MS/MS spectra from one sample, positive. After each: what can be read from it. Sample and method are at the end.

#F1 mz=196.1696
abundant | 158.154 [C9H20NO+ loss of C3H2]
low abundance | 55.055 [C4H7+ loss of C8H15NO]; 57.071 [C4H9+ loss of C8H13NO]; 69.071 [C5H9+ loss of C7H13NO]; 80.873; 81.070 [C6H9+ loss of C6H13NO]; 83.086 [C6H11+ loss of C6H11NO]; 84.045 [C4H6NO+ loss of C8H16]; 97.102 [C7H13+ loss of C5H9NO]; 99.938; 102.092 [C5H12NO+ loss of C7H10]; 108.075; 114.091 [C6H12NO+ loss of C6H10]; 125.095 [C8H13O+ loss of C4H9N]; 125.865; 138.128 [C9H16N+ loss of C3H6O]; 141.000; 156.934
-> Composition C12H22NO+; not identified further. (p = 0.93). Eluted at 574 s.

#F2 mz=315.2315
abundant | 93.070 [C7H9+]; 135.117 [C10H15+ loss of C11H16O2]; 193.122 [C12H17O2+ loss of C9H14]; 315.231 [C21H31O2+ precursor]
less abundant | 81.070 [C6H9+]; 107.086 [C8H11+]; 109.101 [C8H13+]; 123.044 [C7H7O2+ loss of C14H24]; 123.117 [C9H15+ loss of C12H16O2]; 181.122 [C11H17O2+ loss of C10H14]; 194.126; 207.138 [C13H19O2+ loss of C8H12]; 221.153 [C14H21O2+ loss of C7H10]; 231.138 [C15H19O2+ loss of C6H12]; 233.153 [C15H21O2+ loss of C6H10]; 235.168 [C15H23O2+ loss of C6H8]; 259.169 [C17H23O2+ loss of C4H8]
low abundance | 69.071 [C5H9+]; 217.122 [C14H17O2+ loss of C7H14]; 245.153 [C16H21O2+ loss of C5H10]; 247.169 [C16H23O2+ loss of C5H8]; 260.172
-> Likely formula C21H30O2 ([M+H]+, ion C21H31O2+). (p = 0.95). Eluted at 574 s.
Chance of each structure for C21H30O2 [M+H]+: delta9-Tetrahydrocannabinol, CCCCCc1cc(O)c2c(c1)OC(C)(C)C1CCC(C)=CC21, p=0.21; Cannabidiol, C=C(C)C1CCC(C)=CC1c1c(O)cc(CCCCC)cc1O, p=0.19; Isotetrahydrocannabinol, C=C(C)C1CCC2(C)CC1c1c(O)cc(CCCCC)cc1O2, p=0.04; C=C(C)C1CCC=C(C)C1c1c(O)cc(CCCCC)cc1O, p=0.04; CC=CC1CCC(C)=CC1c1c(O)cc(CCCCC)cc1O, p=0.04; not listed, p=0.48

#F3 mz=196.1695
abundant | 196.169 [C12H22NO+ precursor]
low abundance | 81.070 [C6H9+ loss of C6H13NO]; 84.045 [C4H6NO+ loss of C8H16]; 95.086 [C7H11+ loss of C5H11NO]
-> Composition C12H22NO+; not identified further. (p = 1.00). Eluted at 575 s.

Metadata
Source given for the study: Water
Method: in-house method, reversed-phase LC-HRMS
Material: river water passive sampler extract
Tags: Network
